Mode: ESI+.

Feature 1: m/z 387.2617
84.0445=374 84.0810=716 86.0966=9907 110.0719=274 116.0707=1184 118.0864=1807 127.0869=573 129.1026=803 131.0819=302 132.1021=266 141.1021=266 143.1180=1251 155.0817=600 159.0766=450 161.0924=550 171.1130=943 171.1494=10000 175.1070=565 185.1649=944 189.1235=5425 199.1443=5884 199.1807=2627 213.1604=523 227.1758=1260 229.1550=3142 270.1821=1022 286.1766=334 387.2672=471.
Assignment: C18H35N4O5+; most likely C18H34N4O5 as [M+H]+. No structure assigned. Likely class: Polypeptides. Observed at 1.9 min.
Peak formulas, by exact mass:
- 270.1821 = C13H24N3O3+
- 229.1550 = C11H21N2O3+
- 227.1758 = C12H23N2O2+
- 213.1604 = C11H21N2O2+
- 199.1807 = C11H23N2O+
- 199.1443 = C10H19N2O2+
- 189.1235 = C8H17N2O3+
- 185.1649 = C10H21N2O+
- 175.1070 = C7H15N2O3+
- 171.1494 = C9H19N2O+
- 171.1130 = C8H15N2O2+
- 161.0924 = C6H13N2O3+
- 159.0766 = C6H11N2O3+
- 155.0817 = C7H11N2O2+
- 143.1180 = C7H15N2O+
- 129.1026 = C6H13N2O+
- 127.0869 = C6H11N2O+
- 118.0864 = C5H12NO2+
- 116.0707 = C5H10NO2+
- 86.0966 = C5H12N+
- 84.0810 = C5H10N+

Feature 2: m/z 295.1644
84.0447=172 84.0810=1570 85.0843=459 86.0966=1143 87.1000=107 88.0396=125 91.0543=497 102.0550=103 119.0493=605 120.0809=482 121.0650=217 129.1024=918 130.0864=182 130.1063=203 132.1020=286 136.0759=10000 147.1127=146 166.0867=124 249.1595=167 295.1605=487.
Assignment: [M+H]+ of C15H22N2O4: H-Tyr-Ile-OH, CCC(C)C(NC(=O)C(N)Cc1ccc(O)cc1)C(=O)O, or an isomer much like it. Likely class: Carboxylic acids and derivatives. Observed at 2.0 min.
Peak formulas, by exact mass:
- 136.0759 = C8H10NO+
- 129.1024 = C6H13N2O+
- 120.0809 = C8H10N+
- 119.0493 = C8H7O+
- 91.0543 = C7H7+
- 86.0966 = C5H12N+
- 84.0810 = C5H10N+
Possible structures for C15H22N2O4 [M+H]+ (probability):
- H-Tyr-Ile-OH, CCC(C)C(NC(=O)C(N)Cc1ccc(O)cc1)C(=O)O 0.16
- H-Tyr-Leu-OH, CC(C)CC(NC(=O)C(N)Cc1ccc(O)cc1)C(=O)O 0.09
- not listed 0.75

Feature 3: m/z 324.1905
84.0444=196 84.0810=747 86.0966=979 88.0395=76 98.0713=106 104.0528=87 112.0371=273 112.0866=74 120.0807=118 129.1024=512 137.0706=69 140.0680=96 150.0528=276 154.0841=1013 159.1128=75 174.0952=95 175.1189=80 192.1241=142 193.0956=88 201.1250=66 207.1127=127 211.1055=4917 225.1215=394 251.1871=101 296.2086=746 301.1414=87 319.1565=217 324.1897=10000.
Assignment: C14H27N3NaO4+; most likely C14H27N3O4 as [M+Na]+. No structure assigned. Observed at 2.0 min.
Peak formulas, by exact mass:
- 324.1897 = C14H27N3NaO4+ precursor
- 225.1215 = C9H18N2NaO3+
- 211.1055 = C8H16N2NaO3+
- 154.0841 = C6H13NNaO2+
- 150.0528 = C6H9NNaO2+
- 129.1024 = C6H13N2O+
- 112.0371 = C3H7NNaO2+
- 86.0966 = C5H12N+
- 84.0810 = C5H10N+

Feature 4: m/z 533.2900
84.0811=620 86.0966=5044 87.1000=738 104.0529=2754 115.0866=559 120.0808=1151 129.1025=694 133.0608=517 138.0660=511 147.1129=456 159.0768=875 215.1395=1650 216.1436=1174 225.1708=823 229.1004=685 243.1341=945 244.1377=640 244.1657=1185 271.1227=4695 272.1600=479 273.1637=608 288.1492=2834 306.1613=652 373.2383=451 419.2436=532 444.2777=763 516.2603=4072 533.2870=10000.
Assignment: C21H41N8O6S+; most likely C21H40N8O6S as [M+H]+. No structure assigned. Likely class: Polypeptides. Observed at 2.0 min.
Peak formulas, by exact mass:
- 533.2870 = C21H41N8O6S+ precursor
- 516.2603 = C21H38N7O6S+
- 444.2777 = C19H38N7O3S+
- 419.2436 = C17H35N6O4S+
- 373.2383 = C16H33N6O2S+
- 272.1600 = C12H22N3O4+
- 244.1657 = C11H22N3O3+
- 225.1708 = C11H21N4O+
- 215.1395 = C10H19N2O3+
- 159.0768 = C6H11N2O3+
- 147.1129 = C6H15N2O2+
- 138.0660 = C6H8N3O+
- 133.0608 = C4H9N2O3+
- 129.1025 = C6H13N2O+
- 120.0808 = C8H10N+
- 115.0866 = C5H11N2O+
- 104.0529 = C4H10NS+
- 86.0966 = C5H12N+
- 84.0811 = C5H10N+

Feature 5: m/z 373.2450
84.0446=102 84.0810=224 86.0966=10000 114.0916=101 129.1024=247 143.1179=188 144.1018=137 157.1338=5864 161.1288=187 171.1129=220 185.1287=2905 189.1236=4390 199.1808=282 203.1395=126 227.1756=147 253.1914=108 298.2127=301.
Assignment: C17H33N4O5+; most likely C17H32N4O5 as [M+H]+. No structure assigned. Likely class: Polypeptides. Observed at 2.1 min.
Peak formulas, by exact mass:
- 189.1236 = C8H17N2O3+
- 185.1287 = C9H17N2O2+
- 157.1338 = C8H17N2O+
- 86.0966 = C5H12N+

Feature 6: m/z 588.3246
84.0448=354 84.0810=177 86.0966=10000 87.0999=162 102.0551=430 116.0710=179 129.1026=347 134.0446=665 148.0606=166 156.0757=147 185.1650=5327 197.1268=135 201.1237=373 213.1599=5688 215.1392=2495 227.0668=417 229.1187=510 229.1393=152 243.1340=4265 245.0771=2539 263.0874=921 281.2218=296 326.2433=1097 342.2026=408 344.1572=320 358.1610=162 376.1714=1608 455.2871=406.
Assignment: C26H46N5O10+; most likely C26H45N5O10 as [M+H]+. No structure assigned. Likely class: Polypeptides. Observed at 2.2 min.
Peak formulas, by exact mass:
- 376.1714 = C15H26N3O8+
- 342.2026 = C16H28N3O5+
- 326.2433 = C17H32N3O3+
- 263.0874 = C9H15N2O7+
- 245.0771 = C9H13N2O6+
- 243.1340 = C11H19N2O4+
- 229.1187 = C10H17N2O4+
- 227.0668 = C9H11N2O5+
- 215.1392 = C10H19N2O3+
- 213.1599 = C11H21N2O2+
- 185.1650 = C10H21N2O+
- 134.0446 = C4H8NO4+
- 102.0551 = C4H8NO2+
- 86.0966 = C5H12N+

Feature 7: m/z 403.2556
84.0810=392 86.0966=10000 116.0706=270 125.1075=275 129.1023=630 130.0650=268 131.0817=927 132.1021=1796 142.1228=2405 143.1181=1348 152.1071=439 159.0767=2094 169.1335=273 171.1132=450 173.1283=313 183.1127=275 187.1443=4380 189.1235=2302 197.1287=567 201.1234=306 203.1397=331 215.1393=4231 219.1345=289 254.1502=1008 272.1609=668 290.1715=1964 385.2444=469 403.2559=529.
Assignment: C18H35N4O6+; most likely C18H34N4O6 as [M+H]+. No structure assigned. Likely class: Polypeptides. Observed at 2.2 min.
Peak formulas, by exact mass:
- 403.2559 = C18H35N4O6+ precursor
- 385.2444 = C18H33N4O5+
- 290.1715 = C12H24N3O5+
- 272.1609 = C12H22N3O4+
- 254.1502 = C12H20N3O3+
- 215.1393 = C10H19N2O3+
- 197.1287 = C10H17N2O2+
- 189.1235 = C8H17N2O3+
- 187.1443 = C9H19N2O2+
- 171.1132 = C8H15N2O2+
- 159.0767 = C6H11N2O3+
- 152.1071 = C9H14NO+
- 143.1181 = C7H15N2O+
- 142.1228 = C8H16NO+
- 132.1021 = C6H14NO2+
- 131.0817 = C5H11N2O2+
- 129.1023 = C6H13N2O+
- 86.0966 = C5H12N+

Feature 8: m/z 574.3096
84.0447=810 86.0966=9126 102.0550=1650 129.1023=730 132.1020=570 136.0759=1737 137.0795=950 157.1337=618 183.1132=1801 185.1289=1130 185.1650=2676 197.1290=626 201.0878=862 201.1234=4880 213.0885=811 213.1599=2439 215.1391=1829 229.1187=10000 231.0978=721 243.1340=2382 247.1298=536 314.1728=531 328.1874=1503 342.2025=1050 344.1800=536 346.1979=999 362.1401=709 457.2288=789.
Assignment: C25H44N5O10+; most likely C25H43N5O10 as [M+H]+. No structure assigned. Observed at 2.3 min.
Peak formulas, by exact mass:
- 457.2288 = C20H33N4O8+
- 346.1979 = C15H28N3O6+
- 342.2025 = C16H28N3O5+
- 328.1874 = C15H26N3O5+
- 247.1298 = C10H19N2O5+
- 243.1340 = C11H19N2O4+
- 231.0978 = C9H15N2O5+
- 229.1187 = C10H17N2O4+
- 215.1391 = C10H19N2O3+
- 213.1599 = C11H21N2O2+
- 201.1234 = C9H17N2O3+
- 201.0878 = C8H13N2O4+
- 197.1290 = C10H17N2O2+
- 185.1650 = C10H21N2O+
- 185.1289 = C9H17N2O2+
- 183.1132 = C9H15N2O2+
- 157.1337 = C8H17N2O+
- 136.0759 = C8H10NO+
- 132.1020 = C6H14NO2+
- 129.1023 = C6H13N2O+
- 102.0550 = C4H8NO2+
- 86.0966 = C5H12N+
- 84.0447 = C4H6NO+

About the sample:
Source: Bacillus subtilis
MS platform: Q Exactive
Study: Bacillus-Fungus interaction IV
Accession: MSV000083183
